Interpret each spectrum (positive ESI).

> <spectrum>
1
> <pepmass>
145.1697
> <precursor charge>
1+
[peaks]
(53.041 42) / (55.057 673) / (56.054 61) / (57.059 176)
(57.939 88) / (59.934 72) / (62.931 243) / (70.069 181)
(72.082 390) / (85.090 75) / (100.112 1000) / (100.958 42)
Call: Ion C8H21N2+, likely [M+H]+ of C8H20N2; structure open. Likely class: Organonitrogen compounds. Retention time: 2402 s.
Assigned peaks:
m/z 100.112 C6H14N+ (loss of C2H7N)
m/z 72.082 C4H10N+ (loss of C4H11N)

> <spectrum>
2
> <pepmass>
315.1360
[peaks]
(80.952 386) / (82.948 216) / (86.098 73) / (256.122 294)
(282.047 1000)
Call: No annotation. Retention time: 2364 s.

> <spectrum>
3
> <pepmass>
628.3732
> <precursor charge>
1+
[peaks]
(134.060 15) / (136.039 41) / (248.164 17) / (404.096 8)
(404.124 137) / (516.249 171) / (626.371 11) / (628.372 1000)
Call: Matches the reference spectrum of Bemotrizinol. Formula C38H49N3O5, ion [M+H]+, structure CCCCC(CC)COc1ccc(-c2nc(-c3ccc(OC)cc3)nc(-c3ccc(OCC(CC)CCCC)cc3O)n2)c(O)c1. Retention time: 2246 s.
Assigned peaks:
m/z 628.372 C38H50N3O5+ (precursor)
m/z 516.249 C30H34N3O5+
m/z 404.124 C22H18N3O5+
m/z 248.164 C15H22NO2+
m/z 136.039 C7H6NO2+
m/z 134.060 C8H8NO+

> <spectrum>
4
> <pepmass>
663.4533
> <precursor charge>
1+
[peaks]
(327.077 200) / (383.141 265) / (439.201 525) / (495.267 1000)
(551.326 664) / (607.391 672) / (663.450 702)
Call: [M+H]+ of Tris(2,4-di-tert-butylphenyl)phosphate (C42H63O4P); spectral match. CC(C)(C)c1ccc(OP(=O)(Oc2ccc(C(C)(C)C)cc2C(C)(C)C)Oc2ccc(C(C)(C)C)cc2C(C)(C)C)c(C(C)(C)C)c1. Compound class: Organic phosphoric acids and derivatives. Retention time: 2228 s.
Assigned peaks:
m/z 663.450 C42H64O4P+ (precursor)
m/z 607.391 C38H56O4P+ (loss of C4H8)
m/z 551.326 C34H48O4P+
m/z 495.267 C30H40O4P+
m/z 439.201 C26H32O4P+
m/z 383.141 C22H24O4P+

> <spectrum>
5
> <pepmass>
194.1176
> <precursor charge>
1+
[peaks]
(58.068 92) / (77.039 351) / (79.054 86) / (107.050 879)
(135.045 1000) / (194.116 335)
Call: The ion is C11H16NO2+. Retention time: 2402 s.
Possible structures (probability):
(4-carboxyphenyl)methyl-trimethylazanium, C[N+](C)(C)Cc1ccc(C(=O)O)cc1 as [M]+, p=0.14
2-phenyl-2-(trimethylazaniumyl)acetate, C[N+](C)(C)C(C(=O)[O-])c1ccccc1 as [M+H]+, p=0.03
C[N+](C)(C)CC(=O)c1ccc(O)cc1 as [M]+ (in silico), p=0.03
none of these, p=0.80
Assigned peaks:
m/z 194.116 C11H16NO2+ (precursor)
m/z 135.045 C8H7O2+ (loss of C3H9N)
m/z 107.050 C7H7O+ (loss of C4H9NO)
m/z 79.054 C6H7+
m/z 77.039 C6H5+

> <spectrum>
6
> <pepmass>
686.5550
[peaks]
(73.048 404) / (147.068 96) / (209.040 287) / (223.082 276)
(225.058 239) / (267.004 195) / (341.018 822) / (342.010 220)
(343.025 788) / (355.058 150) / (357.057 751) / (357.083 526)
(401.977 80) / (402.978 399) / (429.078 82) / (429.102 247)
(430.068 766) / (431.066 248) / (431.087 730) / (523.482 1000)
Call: Unknown. Retention time: 2356 s.

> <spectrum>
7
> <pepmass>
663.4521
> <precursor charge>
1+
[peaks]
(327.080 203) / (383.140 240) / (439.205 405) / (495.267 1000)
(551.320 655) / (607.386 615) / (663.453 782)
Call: Putatively Tris(2,4-di-tert-butylphenyl)phosphate (C42H63O4P, [M+H]+): c1cc(C(C)(C)C)cc(C(C)(C)C)c1OP(=O)(Oc1ccc(C(C)(C)C)cc1C(C)(C)C)Oc1ccc(C(C)(C)C)cc1C(C)(C)C. Retention time: 2221 s.
Assigned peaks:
m/z 663.453 C42H64O4P+ (precursor)
m/z 495.267 C30H40O4P+
m/z 439.205 C26H32O4P+
m/z 383.140 C22H24O4P+

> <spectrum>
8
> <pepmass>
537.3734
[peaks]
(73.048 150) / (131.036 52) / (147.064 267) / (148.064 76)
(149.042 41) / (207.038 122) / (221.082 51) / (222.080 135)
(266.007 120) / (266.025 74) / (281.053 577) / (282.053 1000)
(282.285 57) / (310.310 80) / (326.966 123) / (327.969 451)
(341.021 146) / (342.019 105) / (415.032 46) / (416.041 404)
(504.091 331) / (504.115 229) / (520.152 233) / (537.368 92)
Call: Unassigned. Retention time: 2149 s.

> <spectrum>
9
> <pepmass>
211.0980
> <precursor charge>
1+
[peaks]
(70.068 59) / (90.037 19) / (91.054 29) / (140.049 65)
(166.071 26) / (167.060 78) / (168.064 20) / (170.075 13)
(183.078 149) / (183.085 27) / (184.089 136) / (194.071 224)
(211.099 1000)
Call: Ion C12H11N4+, likely [M+H]+ of C12H10N4; structure open. Retention time: 2388 s.
Possible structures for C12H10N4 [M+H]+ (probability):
2,3-Phenazinediamine, Nc1cc2nc3ccccc3nc2cc1N, p=0.38
phenazine-2,8-diamine, Nc1ccc2nc3ccc(N)cc3nc2c1, p=0.04
none of these, p=0.58
Assigned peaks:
m/z 211.099 C12H11N4+ (precursor)
m/z 194.071 C12H8N3+ (loss of NH3)
m/z 167.060 C11H7N2+ (loss of CH4N2)
m/z 140.049 C10H6N+ (loss of C2H5N3)
m/z 91.054 C7H7+

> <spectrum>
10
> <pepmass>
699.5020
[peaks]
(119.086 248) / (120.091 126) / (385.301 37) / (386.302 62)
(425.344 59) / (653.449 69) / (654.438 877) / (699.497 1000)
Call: No confident match or formula. Retention time: 2295 s.

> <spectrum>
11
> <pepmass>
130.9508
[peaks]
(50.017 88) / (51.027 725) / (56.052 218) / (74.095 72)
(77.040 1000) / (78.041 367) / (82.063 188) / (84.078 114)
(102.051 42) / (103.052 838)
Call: Unknown. Retention time: 2346 s.

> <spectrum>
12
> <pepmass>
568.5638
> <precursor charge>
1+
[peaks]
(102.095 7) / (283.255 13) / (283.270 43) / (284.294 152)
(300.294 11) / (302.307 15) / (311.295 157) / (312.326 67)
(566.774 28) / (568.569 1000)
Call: The ion is C36H74NO3+. Likely class: Fatty Acyls. Retention time: 2150 s.
Assigned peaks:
m/z 568.569 C36H74NO3+ (precursor)
m/z 312.326 C20H42NO+
m/z 311.295 C20H39O2+
m/z 302.307 C18H40NO2+
m/z 284.294 C18H38NO+

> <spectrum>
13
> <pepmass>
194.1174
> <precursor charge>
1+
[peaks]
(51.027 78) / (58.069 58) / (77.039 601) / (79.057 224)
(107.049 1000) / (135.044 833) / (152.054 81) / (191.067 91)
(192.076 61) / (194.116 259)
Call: The ion is C11H16NO2+. Retention time: 2173 s.
Assigned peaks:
m/z 194.116 C11H16NO2+ (precursor)
m/z 135.044 C8H7O2+ (loss of C3H9N)
m/z 107.049 C7H7O+ (loss of C4H9NO)
m/z 77.039 C6H5+

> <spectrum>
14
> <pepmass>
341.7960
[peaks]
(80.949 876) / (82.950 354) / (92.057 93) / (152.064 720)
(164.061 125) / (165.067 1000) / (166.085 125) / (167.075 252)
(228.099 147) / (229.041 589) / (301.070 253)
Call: Unassigned. Retention time: 2250 s.

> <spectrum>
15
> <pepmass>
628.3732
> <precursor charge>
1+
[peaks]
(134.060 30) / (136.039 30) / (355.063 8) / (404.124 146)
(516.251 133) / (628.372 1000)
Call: [M+H]+ of C38H49N3O5: Bemotrizinol, CCCCC(CC)COc1ccc(-c2nc(-c3ccc(OC)cc3)nc(-c3ccc(OCC(CC)CCCC)cc3O)n2)c(O)c1. Likely class: Phenol ethers. Retention time: 2238 s.
Possible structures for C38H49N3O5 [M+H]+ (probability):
Bemotrizinol, CCCCC(CC)COc1ccc(-c2nc(-c3ccc(OC)cc3)nc(-c3ccc(OCC(CC)CCCC)cc3O)n2)c(O)c1, p=0.94
none of these, p=0.06
Assigned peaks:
m/z 628.372 C38H50N3O5+ (precursor)
m/z 516.251 C30H34N3O5+
m/z 404.124 C22H18N3O5+
m/z 136.039 C7H6NO2+
m/z 134.060 C8H8NO+

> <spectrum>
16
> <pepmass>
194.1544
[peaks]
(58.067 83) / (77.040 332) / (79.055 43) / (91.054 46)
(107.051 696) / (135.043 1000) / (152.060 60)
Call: Not annotated. Retention time: 2099 s.

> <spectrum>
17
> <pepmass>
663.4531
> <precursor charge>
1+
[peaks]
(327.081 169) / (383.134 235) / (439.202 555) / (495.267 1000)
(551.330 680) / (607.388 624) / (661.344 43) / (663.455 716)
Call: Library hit: Tris(2,4-di-tert-butylphenyl)phosphate; C42H63O4P; [M+H]+; CC(C)(C)c1ccc(OP(=O)(Oc2ccc(C(C)(C)C)cc2C(C)(C)C)Oc2ccc(C(C)(C)C)cc2C(C)(C)C)c(C(C)(C)C)c1. No standard was run, so an isomer is possible. Class: Organic acids and derivatives > Organic phosphoric acids and derivatives. Retention time: 2224 s.
Assigned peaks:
m/z 663.455 C42H64O4P+ (precursor)
m/z 607.388 C38H56O4P+ (loss of C4H8)
m/z 551.330 C34H48O4P+
m/z 495.267 C30H40O4P+
m/z 439.202 C26H32O4P+

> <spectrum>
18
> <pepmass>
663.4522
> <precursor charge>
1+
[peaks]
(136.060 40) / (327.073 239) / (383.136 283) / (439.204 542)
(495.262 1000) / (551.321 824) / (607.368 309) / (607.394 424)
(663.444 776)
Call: Putatively Tris(2,4-di-tert-butylphenyl)phosphate (C42H63O4P, [M+H]+): c1c(C(C)(C)C)ccc(OP(=O)(Oc2ccc(C(C)(C)C)cc2C(C)(C)C)Oc2ccc(C(C)(C)C)cc2C(C)(C)C)c1C(C)(C)C Isomers are not excluded. Belongs to Organic acids and derivatives / Organic phosphoric acids and derivatives. Retention time: 2216 s.
Assigned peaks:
m/z 607.394 C38H56O4P+ (loss of C4H8)
m/z 495.262 C30H40O4P+
m/z 439.204 C26H32O4P+

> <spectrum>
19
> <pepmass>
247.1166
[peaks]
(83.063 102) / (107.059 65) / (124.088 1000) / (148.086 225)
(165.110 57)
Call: Unknown. Retention time: 2389 s.

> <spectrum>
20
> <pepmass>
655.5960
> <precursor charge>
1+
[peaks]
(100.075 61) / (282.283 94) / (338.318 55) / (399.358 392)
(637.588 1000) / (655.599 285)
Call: Ion C39H79N2O5+, likely [M+H]+ of C39H78N2O5; structure open. Likely class: Fatty Acyls. Retention time: 2255 s.
Possible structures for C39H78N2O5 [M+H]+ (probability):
CCCCCCCCCCCCCCCC(=O)N(CCO)CC(O)CN(CCO)C(=O)CCCCCCCCCCCCCCC, p=0.47
CCCCCCCCCCCCCCCC(=O)N(CCO)C(C(C)O)N(CCO)C(=O)CCCCCCCCCCCCCCC, p=0.13
none of these, p=0.40
Assigned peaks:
m/z 655.599 C39H79N2O5+ (precursor)
m/z 637.588 C39H77N2O4+ (loss of H2O)
m/z 399.358 C23H47N2O3+
m/z 100.075 C5H10NO+

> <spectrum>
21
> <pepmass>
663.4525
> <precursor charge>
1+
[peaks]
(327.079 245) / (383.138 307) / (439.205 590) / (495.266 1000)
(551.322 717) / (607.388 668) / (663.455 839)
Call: [M+H]+, C42H63O4P, CC(C)(C)c1ccc(OP(=O)(Oc2ccc(C(C)(C)C)cc2C(C)(C)C)Oc2ccc(C(C)(C)C)cc2C(C)(C)C)c(C(C)(C)C)c1, Tris(2,4-di-tert-butylphenyl)phosphate [level 2]. Class: Organic phosphoric acids and derivatives. Retention time: 2222 s.
Assigned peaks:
m/z 663.455 C42H64O4P+ (precursor)
m/z 607.388 C38H56O4P+ (loss of C4H8)
m/z 495.266 C30H40O4P+
m/z 439.205 C26H32O4P+
m/z 383.138 C22H24O4P+

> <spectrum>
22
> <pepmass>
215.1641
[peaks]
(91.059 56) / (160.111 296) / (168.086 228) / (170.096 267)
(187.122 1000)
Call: Unknown. Retention time: 2217 s.

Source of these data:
Source given for the study: vinegar
Acquired on: Agilent 5977B,  TripleTOF5600
Material: commercial vinegar
Title: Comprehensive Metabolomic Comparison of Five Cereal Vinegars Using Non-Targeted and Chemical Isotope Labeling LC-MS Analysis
Keywords: GC-MS, LC-MS
